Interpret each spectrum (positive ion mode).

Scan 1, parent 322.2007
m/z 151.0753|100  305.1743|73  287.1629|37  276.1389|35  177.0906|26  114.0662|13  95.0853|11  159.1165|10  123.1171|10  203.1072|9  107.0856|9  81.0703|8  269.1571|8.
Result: Ion C18H28NO4+, likely [M+NH4]+ of C18H24O4; structure open. Estimated probability 0.95. Elutes at 299 s.
Candidates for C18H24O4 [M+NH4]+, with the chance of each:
  15% CC(=CCCC1(C)CCc2cc(O)c(C)c(C)c2O1)C(=O)O (in silico)
  85% none of these
Peaks:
  81.0703: C6H9+
  95.0853: C7H11+
  107.0856: C8H11+
  123.1171: C9H15+ (C9H13NO4 lost)
  151.0753: C9H11O2+ (C9H17NO2 lost)
  159.1165: C12H15+ (C6H13NO4 lost)
  177.0906: C11H13O2+ (C7H15NO2 lost)
  203.1072: C13H15O2+ (C5H13NO2 lost)
  287.1629: C18H23O3+ (H2O + NH3 lost)
  305.1743: C18H25O4+ (NH3 lost)

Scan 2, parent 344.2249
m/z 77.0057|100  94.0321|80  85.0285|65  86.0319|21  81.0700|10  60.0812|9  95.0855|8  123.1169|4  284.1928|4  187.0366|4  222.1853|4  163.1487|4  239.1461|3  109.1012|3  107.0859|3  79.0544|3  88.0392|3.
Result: The ion is C18H34NO3S+. Estimated probability 0.93. Elutes at 289 s.
Peaks:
  60.0812: C3H10N+
  77.0057: C2H5OS+
  81.0700: C6H9+
  85.0285: C4H5O2+
  94.0321: C2H8NOS+
  95.0855: C7H11+
  123.1169: C9H15+

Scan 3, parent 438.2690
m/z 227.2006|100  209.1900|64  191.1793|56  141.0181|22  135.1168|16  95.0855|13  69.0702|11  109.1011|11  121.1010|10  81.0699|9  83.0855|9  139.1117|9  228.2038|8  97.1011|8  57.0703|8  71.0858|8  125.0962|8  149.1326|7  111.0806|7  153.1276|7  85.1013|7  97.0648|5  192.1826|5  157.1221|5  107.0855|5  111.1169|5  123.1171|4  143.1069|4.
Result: Ion C20H40NO9+, likely [M+NH4]+ of C20H36O9; structure open. Likely class: Fatty Acyls. Estimated probability 0.99. Elutes at 286 s.
Peaks:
  57.0703: C4H9+
  69.0702: C5H9+
  71.0858: C5H11+
  81.0699: C6H9+
  83.0855: C6H11+
  85.1013: C6H13+
  95.0855: C7H11+
  97.0648: C6H9O+
  97.1011: C7H13+
  107.0855: C8H11+
  109.1011: C8H13+
  111.0806: C7H11O+
  111.1169: C8H15+
  121.1010: C9H13+
  123.1171: C9H15+
  125.0962: C8H13O+
  135.1168: C10H15+
  139.1117: C9H15O+
  141.0181: C6H5O4+
  143.1069: C8H15O2+
  149.1326: C11H17+
  153.1276: C10H17O+
  157.1221: C9H17O2+
  191.1793: C14H23+
  209.1900: C14H25O+
  227.2006: C14H27O2+

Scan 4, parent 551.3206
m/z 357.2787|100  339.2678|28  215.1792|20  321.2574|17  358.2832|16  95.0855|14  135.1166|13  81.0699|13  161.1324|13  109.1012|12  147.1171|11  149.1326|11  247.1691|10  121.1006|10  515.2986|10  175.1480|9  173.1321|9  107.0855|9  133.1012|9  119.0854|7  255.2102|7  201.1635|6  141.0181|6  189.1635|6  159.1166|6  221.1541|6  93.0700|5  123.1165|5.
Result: The ion is C30H47O9+. Likely class: Steroids and steroid derivatives. Estimated probability 1.00. Elutes at 298 s.
Peaks:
  81.0699: C6H9+
  93.0700: C7H9+
  95.0855: C7H11+
  107.0855: C8H11+
  109.1012: C8H13+
  119.0854: C9H11+
  121.1006: C9H13+
  123.1165: C9H15+
  133.1012: C10H13+
  135.1166: C10H15+
  141.0181: C6H5O4+
  147.1171: C11H15+
  149.1326: C11H17+
  159.1166: C12H15+
  161.1324: C12H17+
  173.1321: C13H17+
  175.1480: C13H19+
  189.1635: C14H21+
  201.1635: C15H21+
  215.1792: C16H23+
  221.1541: C14H21O2+
  247.1691: C16H23O2+
  255.2102: C19H27+
  321.2574: C24H33+
  339.2678: C24H35O+
  357.2787: C24H37O2+ (C6H10O7 lost)
  515.2986: C30H43O7+ (2 H2O lost)

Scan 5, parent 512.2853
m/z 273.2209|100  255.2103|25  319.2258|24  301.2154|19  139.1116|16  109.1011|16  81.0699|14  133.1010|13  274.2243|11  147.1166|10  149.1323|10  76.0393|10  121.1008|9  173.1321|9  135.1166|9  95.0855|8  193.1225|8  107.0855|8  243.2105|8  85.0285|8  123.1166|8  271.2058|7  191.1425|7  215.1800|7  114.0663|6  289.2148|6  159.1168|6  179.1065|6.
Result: Ion C26H42NO9+, likely [M+NH4]+ of C26H38O9; structure open. Estimated probability 0.92. Elutes at 280 s.
Peaks:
  81.0699: C6H9+
  85.0285: C4H5O2+
  95.0855: C7H11+
  107.0855: C8H11+
  109.1011: C8H13+
  121.1008: C9H13+
  123.1166: C9H15+
  133.1010: C10H13+
  135.1166: C10H15+
  139.1116: C9H15O+
  147.1166: C11H15+
  149.1323: C11H17+
  159.1168: C12H15+
  173.1321: C13H17+
  179.1065: C11H15O2+
  191.1425: C13H19O+
  193.1225: C12H17O2+
  215.1800: C16H23+
  243.2105: C18H27+
  255.2103: C19H27+
  271.2058: C19H27O+
  273.2209: C19H29O+
  289.2148: C19H29O2+
  301.2154: C20H29O2+
  319.2258: C20H31O3+ (C6H11NO6 lost)

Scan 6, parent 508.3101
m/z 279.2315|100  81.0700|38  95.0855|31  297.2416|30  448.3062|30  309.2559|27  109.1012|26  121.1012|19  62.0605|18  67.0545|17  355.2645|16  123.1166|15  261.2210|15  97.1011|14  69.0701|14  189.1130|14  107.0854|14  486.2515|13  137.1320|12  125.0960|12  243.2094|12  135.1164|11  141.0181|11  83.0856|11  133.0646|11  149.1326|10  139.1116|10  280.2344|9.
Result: Ion C24H46NO10+, likely [M+NH4]+ of C24H42O10; structure open. Likely class: Fatty Acyls. Estimated probability 0.94. Elutes at 288 s.
Candidates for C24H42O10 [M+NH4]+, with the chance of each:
  11% 12-Hydroxy-13-O-glucuronoside-octadec-9Z-enoate, CCCCCC(O)C(CC=CCCCCCCCC(=O)O)OC1OC(C(=O)O)C(O)C(O)C1O
  11% 12-O-Glucuronoside-13-hydroxyoctadec-9Z-enoate, CCCCCC(OC1OC(C(=O)O)C(O)C(O)C1O)C(O)CC=CCCCCCCCC(=O)O
  6% 9-Hydroxy-10-O-glucuronoside-12Z-octadecenoate, CCCCCC=CCC(OC1OC(C(=O)O)C(O)C(O)C1O)C(O)CCCCCCCC(=O)O
  4% 10-Hydroxy-octadec-12Z-enoate-9-glucuronide, CCCCCC=CCC(O)C(CCCCCCCC(=O)O)OC1OC(C(=O)O)C(O)C(O)C1O
  68% none of these
Peaks:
  67.0545: C5H7+
  69.0701: C5H9+
  81.0700: C6H9+
  83.0856: C6H11+
  95.0855: C7H11+
  97.1011: C7H13+
  107.0854: C8H11+
  109.1012: C8H13+
  121.1012: C9H13+
  123.1166: C9H15+
  125.0960: C8H13O+
  133.0646: C9H9O+
  135.1164: C10H15+
  137.1320: C10H17+
  139.1116: C9H15O+
  141.0181: C6H5O4+
  149.1326: C11H17+
  189.1130: C9H17O4+
  261.2210: C18H29O+
  279.2315: C18H31O2+
  297.2416: C18H33O3+

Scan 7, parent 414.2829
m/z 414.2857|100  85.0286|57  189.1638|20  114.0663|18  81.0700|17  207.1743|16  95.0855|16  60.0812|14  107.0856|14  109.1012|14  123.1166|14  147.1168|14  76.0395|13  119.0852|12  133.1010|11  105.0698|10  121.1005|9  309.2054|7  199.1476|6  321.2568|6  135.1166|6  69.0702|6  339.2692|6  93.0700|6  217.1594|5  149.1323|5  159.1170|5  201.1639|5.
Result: CAR 15:2;O2, C22H39NO6, [M+H]+; acylcarnitine by its class-specific fragments. The places of the oxygens and of any double bond are not determined. Elutes at 295 s.
Peaks:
  60.0812: C3H10N+
  69.0702: C5H9+
  76.0395: C2H6NO2+
  81.0700: C6H9+
  85.0286: C4H5O2+
  93.0700: C7H9+
  95.0855: C7H11+
  105.0698: C8H9+
  107.0856: C8H11+
  109.1012: C8H13+
  119.0852: C9H11+
  121.1005: C9H13+
  123.1166: C9H15+
  133.1010: C10H13+
  135.1166: C10H15+
  147.1168: C11H15+
  149.1323: C11H17+
  159.1170: C12H15+
  189.1638: C14H21+
  199.1476: C15H19+
  201.1639: C15H21+
  207.1743: C14H23O+
  217.1594: C15H21O+ (C7H19NO5 lost)
  309.2054: C18H29O4+ (C4H11NO2 lost)
  414.2857: precursor

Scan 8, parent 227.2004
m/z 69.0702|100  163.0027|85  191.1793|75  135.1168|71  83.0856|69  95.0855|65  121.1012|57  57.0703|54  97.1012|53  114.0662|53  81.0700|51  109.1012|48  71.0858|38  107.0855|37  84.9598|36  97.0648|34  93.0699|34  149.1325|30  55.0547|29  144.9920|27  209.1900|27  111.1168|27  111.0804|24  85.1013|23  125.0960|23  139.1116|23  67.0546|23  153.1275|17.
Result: The ion is C14H27O2+. May be an in-source fragment. Estimated probability 1.00. Elutes at 285 s.
Peaks:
  55.0547: C4H7+ (C10H20O2 lost)
  57.0703: C4H9+ (C10H18O2 lost)
  67.0546: C5H7+ (C9H20O2 lost)
  69.0702: C5H9+ (C9H18O2 lost)
  71.0858: C5H11+ (C9H16O2 lost)
  81.0700: C6H9+ (C8H18O2 lost)
  83.0856: C6H11+ (C8H16O2 lost)
  85.1013: C6H13+ (C8H14O2 lost)
  93.0699: C7H9+ (C7H18O2 lost)
  95.0855: C7H11+ (C7H16O2 lost)
  97.0648: C6H9O+ (C8H18O lost)
  97.1012: C7H13+ (C7H14O2 lost)
  107.0855: C8H11+ (C6H16O2 lost)
  109.1012: C8H13+ (C6H14O2 lost)
  111.0804: C7H11O+ (C7H16O lost)
  111.1168: C8H15+ (C6H12O2 lost)
  121.1012: C9H13+ (C5H14O2 lost)
  125.0960: C8H13O+ (C6H14O lost)
  139.1116: C9H15O+ (C5H12O lost)
  149.1325: C11H17+ (C3H10O2 lost)
  153.1275: C10H17O+ (C4H10O lost)
  191.1793: C14H23+ (2 H2O lost)
  209.1900: C14H25O+ (H2O lost)

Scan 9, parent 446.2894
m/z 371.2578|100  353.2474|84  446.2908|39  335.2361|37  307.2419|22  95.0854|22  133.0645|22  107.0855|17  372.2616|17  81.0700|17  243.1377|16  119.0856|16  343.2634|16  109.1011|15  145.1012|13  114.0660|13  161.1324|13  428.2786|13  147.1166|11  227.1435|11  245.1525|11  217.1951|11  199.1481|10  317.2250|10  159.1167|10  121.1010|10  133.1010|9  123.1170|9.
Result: The ion is C26H40NO5+. Likely class: Steroids and steroid derivatives. Estimated probability 1.00. Elutes at 281 s.
Peaks:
  81.0700: C6H9+
  95.0854: C7H11+
  107.0855: C8H11+
  109.1011: C8H13+
  119.0856: C9H11+
  121.1010: C9H13+
  123.1170: C9H15+
  133.0645: C9H9O+
  133.1010: C10H13+
  145.1012: C11H13+
  147.1166: C11H15+
  159.1167: C12H15+
  161.1324: C12H17+
  199.1481: C15H19+
  217.1951: C16H25+
  227.1435: C16H19O+
  243.1377: C16H19O2+
  245.1525: C16H21O2+
  307.2419: C23H31+ (C3H9NO5 lost)
  317.2250: C24H29+ (C2H11NO5 lost)
  335.2361: C24H31O+ (C2H9NO4 lost)
  343.2634: C23H35O2+ (C3H5NO3 lost)
  353.2474: C24H33O2+ (C2H7NO3 lost)
  371.2578: C24H35O3+ (C2H5NO2 lost)
  428.2786: C26H38NO4+ (H2O lost)
  446.2908: precursor

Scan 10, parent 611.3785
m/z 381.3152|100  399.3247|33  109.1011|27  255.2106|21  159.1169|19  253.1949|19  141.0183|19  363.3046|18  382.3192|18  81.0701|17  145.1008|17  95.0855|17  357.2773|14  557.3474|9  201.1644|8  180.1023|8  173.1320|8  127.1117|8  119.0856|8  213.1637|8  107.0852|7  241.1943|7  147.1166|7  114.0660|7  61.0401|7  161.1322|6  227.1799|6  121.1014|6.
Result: The ion is C33H55O10+. Likely class: Steroids and steroid derivatives. Estimated probability 0.93. Elutes at 280 s.
Peaks:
  81.0701: C6H9+
  95.0855: C7H11+
  107.0852: C8H11+
  109.1011: C8H13+
  119.0856: C9H11+
  121.1014: C9H13+
  127.1117: C8H15O+
  141.0183: C6H5O4+
  145.1008: C11H13+
  147.1166: C11H15+
  159.1169: C12H15+
  161.1322: C12H17+
  173.1320: C13H17+
  201.1644: C15H21+
  213.1637: C16H21+
  227.1799: C17H23+
  241.1943: C18H25+
  253.1949: C19H25+
  255.2106: C19H27+
  357.2773: C24H37O2+
  381.3152: C27H41O+
  399.3247: C27H43O2+
  557.3474: C33H49O7+ (3 H2O lost)

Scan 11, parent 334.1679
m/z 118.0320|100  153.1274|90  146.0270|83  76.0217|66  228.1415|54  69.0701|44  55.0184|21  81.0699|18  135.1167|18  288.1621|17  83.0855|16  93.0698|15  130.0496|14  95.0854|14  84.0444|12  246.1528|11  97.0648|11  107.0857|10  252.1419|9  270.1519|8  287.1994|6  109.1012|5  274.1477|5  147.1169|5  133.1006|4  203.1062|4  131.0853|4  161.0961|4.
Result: Ion C15H28NO5S+, likely [M+H]+ of C15H27NO5S; structure open. Likely class: Carboxylic acids and derivatives. Estimated probability 0.99. Elutes at 283 s.
Candidates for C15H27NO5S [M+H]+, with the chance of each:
  11% CCCCCCCC(CC(=O)O)SCC(NC(C)=O)C(=O)O (in silico)
  4% CCCCCCCC(O)CC(=O)SCC(NC(C)=O)C(=O)O (in silico)
  85% none of these
Peaks:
  55.0184: C3H3O+
  69.0701: C5H9+
  76.0217: C2H6NS+
  81.0699: C6H9+
  83.0855: C6H11+
  84.0444: C4H6NO+
  93.0698: C7H9+
  95.0854: C7H11+
  97.0648: C6H9O+
  107.0857: C8H11+
  109.1012: C8H13+
  118.0320: C4H8NOS+
  130.0496: C5H8NO3+
  131.0853: C10H11+
  133.1006: C10H13+
  135.1167: C10H15+ (C5H13NO5S lost)
  146.0270: C5H8NO2S+ (C10H20O3 lost)
  147.1169: C11H15+ (C4H13NO5S lost)
  153.1274: C10H17O+ (C5H11NO4S lost)
  161.0961: C11H13O+ (C4H15NO4S lost)
  203.1062: C13H15O2+ (C2H13NO3S lost)
  228.1415: C12H22NOS+ (C3H6O4 lost)
  246.1528: C12H24NO2S+ (C3H4O3 lost)
  252.1419: C14H22NOS+ (CH6O4 lost)
  270.1519: C14H24NO2S+ (CH2O2 + H2O lost)
  274.1477: C13H24NO3S+ (C2H4O2 lost)
  288.1621: C14H26NO3S+ (CH2O2 lost)

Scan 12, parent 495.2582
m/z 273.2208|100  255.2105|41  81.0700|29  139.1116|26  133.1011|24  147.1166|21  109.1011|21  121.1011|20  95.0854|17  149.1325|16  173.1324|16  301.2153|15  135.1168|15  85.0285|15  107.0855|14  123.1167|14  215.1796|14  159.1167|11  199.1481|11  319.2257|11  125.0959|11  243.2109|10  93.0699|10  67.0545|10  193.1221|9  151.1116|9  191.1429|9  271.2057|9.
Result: The ion is C26H39O9+. Estimated probability 0.99. Elutes at 279 s.
Peaks:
  67.0545: C5H7+
  81.0700: C6H9+
  85.0285: C4H5O2+
  93.0699: C7H9+
  95.0854: C7H11+
  107.0855: C8H11+
  109.1011: C8H13+
  121.1011: C9H13+
  123.1167: C9H15+
  125.0959: C8H13O+
  133.1011: C10H13+
  135.1168: C10H15+
  139.1116: C9H15O+
  147.1166: C11H15+
  149.1325: C11H17+
  151.1116: C10H15O+
  159.1167: C12H15+
  173.1324: C13H17+
  191.1429: C13H19O+
  193.1221: C12H17O2+
  199.1481: C15H19+
  215.1796: C16H23+
  243.2109: C18H27+
  255.2105: C19H27+
  271.2057: C19H27O+
  273.2208: C19H29O+
  301.2153: C20H29O2+ (C6H10O7 lost)
  319.2257: C20H31O3+ (C6H8O6 lost)

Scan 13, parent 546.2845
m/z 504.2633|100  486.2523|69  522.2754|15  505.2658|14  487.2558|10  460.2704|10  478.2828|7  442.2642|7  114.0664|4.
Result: Not annotated. Elutes at 289 s.

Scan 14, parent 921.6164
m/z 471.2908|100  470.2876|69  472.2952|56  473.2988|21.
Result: The ion is C52H86N2NaO10+. Likely class: Steroids and steroid derivatives. Estimated probability 0.94. Elutes at 288 s.
Candidates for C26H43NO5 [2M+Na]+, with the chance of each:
  6% glycodeoxycholic acid, CC(CCC(=O)NCC(=O)O)C1CCC2C3CCC4CC(O)CCC4(C)C3CC(O)C12C
  5% Glycoursodeoxycholic acid, CC(CCC(=O)NCC(=O)O)C1CCC2C3C(O)CC4CC(O)CCC4(C)C3CCC12C
  3% Glycohyodeoxycholic acid, CC(CCC(=O)NCC(=O)O)C1CCC2C3CC(O)C4CC(O)CCC4(C)C3CCC12C
  86% none of these
Peaks:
  470.2876: C26H41NNaO5+

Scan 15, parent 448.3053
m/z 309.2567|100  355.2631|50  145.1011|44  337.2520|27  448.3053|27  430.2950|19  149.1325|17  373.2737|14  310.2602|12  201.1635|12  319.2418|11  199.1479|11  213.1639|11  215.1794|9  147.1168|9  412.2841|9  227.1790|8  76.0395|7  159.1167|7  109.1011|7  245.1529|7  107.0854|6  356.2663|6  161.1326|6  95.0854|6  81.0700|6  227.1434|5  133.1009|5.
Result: The ion is C26H42NO5+. Likely class: Steroids and steroid derivatives. Estimated probability 1.00. Elutes at 289 s.
Peaks:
  76.0395: C2H6NO2+
  81.0700: C6H9+
  95.0854: C7H11+
  107.0854: C8H11+
  109.1011: C8H13+
  133.1009: C10H13+
  145.1011: C11H13+
  147.1168: C11H15+
  149.1325: C11H17+
  159.1167: C12H15+
  161.1326: C12H17+
  199.1479: C15H19+
  201.1635: C15H21+
  213.1639: C16H21+
  215.1794: C16H23+
  227.1434: C16H19O+
  227.1790: C17H23+
  245.1529: C16H21O2+
  309.2567: C23H33+ (C3H9NO5 lost)
  319.2418: C24H31+ (C2H11NO5 lost)
  337.2520: C24H33O+ (C2H9NO4 lost)
  355.2631: C24H35O2+ (C2H7NO3 lost)
  373.2737: C24H37O3+ (C2H5NO2 lost)
  412.2841: C26H38NO3+ (2 H2O lost)
  430.2950: C26H40NO4+ (H2O lost)
  448.3053: precursor

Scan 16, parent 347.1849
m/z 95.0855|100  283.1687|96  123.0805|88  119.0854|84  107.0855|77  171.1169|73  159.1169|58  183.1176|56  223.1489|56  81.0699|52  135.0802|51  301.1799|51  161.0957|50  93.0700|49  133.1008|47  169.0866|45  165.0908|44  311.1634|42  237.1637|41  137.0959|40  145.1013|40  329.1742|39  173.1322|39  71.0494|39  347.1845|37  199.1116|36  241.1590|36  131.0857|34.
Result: The ion is C20H27O5+. Estimated probability 1.00. Elutes at 284 s.
Peaks:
  71.0494: C4H7O+
  81.0699: C6H9+
  93.0700: C7H9+
  95.0855: C7H11+
  107.0855: C8H11+
  119.0854: C9H11+
  123.0805: C8H11O+
  131.0857: C10H11+
  133.1008: C10H13+
  135.0802: C9H11O+
  137.0959: C9H13O+
  145.1013: C11H13+
  159.1169: C12H15+ (C8H12O5 lost)
  161.0957: C11H13O+ (C9H14O4 lost)
  165.0908: C10H13O2+ (C10H14O3 lost)
  169.0866: C9H13O3+ (C11H14O2 lost)
  171.1169: C13H15+ (C7H12O5 lost)
  173.1322: C13H17+ (C7H10O5 lost)
  183.1176: C14H15+ (C6H12O5 lost)
  199.1116: C14H15O+ (C6H12O4 lost)
  223.1489: C17H19+ (C3H8O5 lost)
  237.1637: C18H21+ (C2H6O5 lost)
  241.1590: C17H21O+ (C3H6O4 lost)
  283.1687: C19H23O2+ (CH2O2 + H2O lost)
  301.1799: C19H25O3+ (CH2O2 lost)
  311.1634: C20H23O3+ (2 H2O lost)
  329.1742: C20H25O4+ (H2O lost)
  347.1845: precursor

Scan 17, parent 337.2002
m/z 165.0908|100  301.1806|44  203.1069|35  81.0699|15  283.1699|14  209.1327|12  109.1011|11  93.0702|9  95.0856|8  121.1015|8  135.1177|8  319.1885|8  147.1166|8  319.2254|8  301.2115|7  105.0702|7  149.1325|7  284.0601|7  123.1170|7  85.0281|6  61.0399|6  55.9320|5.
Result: The ion is C19H29O5+. Estimated probability 0.99. Elutes at 295 s.
Peaks:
  81.0699: C6H9+
  85.0281: C4H5O2+
  93.0702: C7H9+
  95.0856: C7H11+
  105.0702: C8H9+
  109.1011: C8H13+
  121.1015: C9H13+
  123.1170: C9H15+
  135.1177: C10H15+
  147.1166: C11H15+ (C8H14O5 lost)
  149.1325: C11H17+ (C8H12O5 lost)
  165.0908: C10H13O2+ (C9H16O3 lost)
  203.1069: C13H15O2+ (C6H14O3 lost)
  209.1327: C16H17+ (C3H12O5 lost)
  283.1699: C19H23O2+ (3 H2O lost)
  301.1806: C19H25O3+ (2 H2O lost)

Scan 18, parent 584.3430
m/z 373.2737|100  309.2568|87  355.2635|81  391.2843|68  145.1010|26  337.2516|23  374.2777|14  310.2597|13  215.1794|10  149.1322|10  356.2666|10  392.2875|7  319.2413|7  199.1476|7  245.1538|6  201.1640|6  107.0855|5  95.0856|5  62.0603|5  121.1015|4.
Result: Ion C30H50NO10+, likely [M+NH4]+ of C30H46O10; structure open. Likely class: Steroids and steroid derivatives. Estimated probability 0.95. Elutes at 281 s.
Peaks:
  95.0856: C7H11+
  107.0855: C8H11+
  121.1015: C9H13+
  145.1010: C11H13+
  149.1322: C11H17+
  199.1476: C15H19+
  201.1640: C15H21+
  215.1794: C16H23+
  245.1538: C16H21O2+
  309.2568: C23H33+
  319.2413: C24H31+
  355.2635: C24H35O2+
  373.2737: C24H37O3+
  391.2843: C24H39O4+ (C6H11NO6 lost)

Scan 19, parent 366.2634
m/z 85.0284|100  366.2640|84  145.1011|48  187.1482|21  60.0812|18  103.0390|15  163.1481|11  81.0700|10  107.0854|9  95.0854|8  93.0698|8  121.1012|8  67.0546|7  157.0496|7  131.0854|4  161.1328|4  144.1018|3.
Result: The ion is C21H36NO4+. Likely class: Fatty Acyls. Estimated probability 1.00. Elutes at 296 s.
Peaks:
  60.0812: C3H10N+
  67.0546: C5H7+
  81.0700: C6H9+
  85.0284: C4H5O2+
  93.0698: C7H9+
  95.0854: C7H11+
  103.0390: C4H7O3+
  107.0854: C8H11+
  121.1012: C9H13+
  145.1011: C11H13+
  157.0496: C7H9O4+
  163.1481: C12H19+
  187.1482: C14H19+ (C7H17NO4 lost)
  366.2640: precursor

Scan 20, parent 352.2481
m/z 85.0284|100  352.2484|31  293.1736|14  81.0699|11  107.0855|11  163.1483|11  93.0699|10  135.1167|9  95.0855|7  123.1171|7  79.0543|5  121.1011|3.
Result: [M+H]+ of CAR 13:3, C20H33NO4 (rule-based lipid annotation). Elutes at 283 s.
Peaks:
  79.0543: C6H7+
  81.0699: C6H9+
  85.0284: C4H5O2+
  93.0699: C7H9+
  95.0855: C7H11+
  107.0855: C8H11+
  123.1171: C9H15+
  135.1167: C10H15+
  163.1483: C12H19+ (C8H15NO4 lost)
  293.1736: C17H25O4+ (C3H9N lost)
  352.2484: precursor

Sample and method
Species: Homo sapiens
Mass spectrometer: Q Exactive
This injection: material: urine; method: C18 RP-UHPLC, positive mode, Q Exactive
Title: IIN - Seed Urine Data
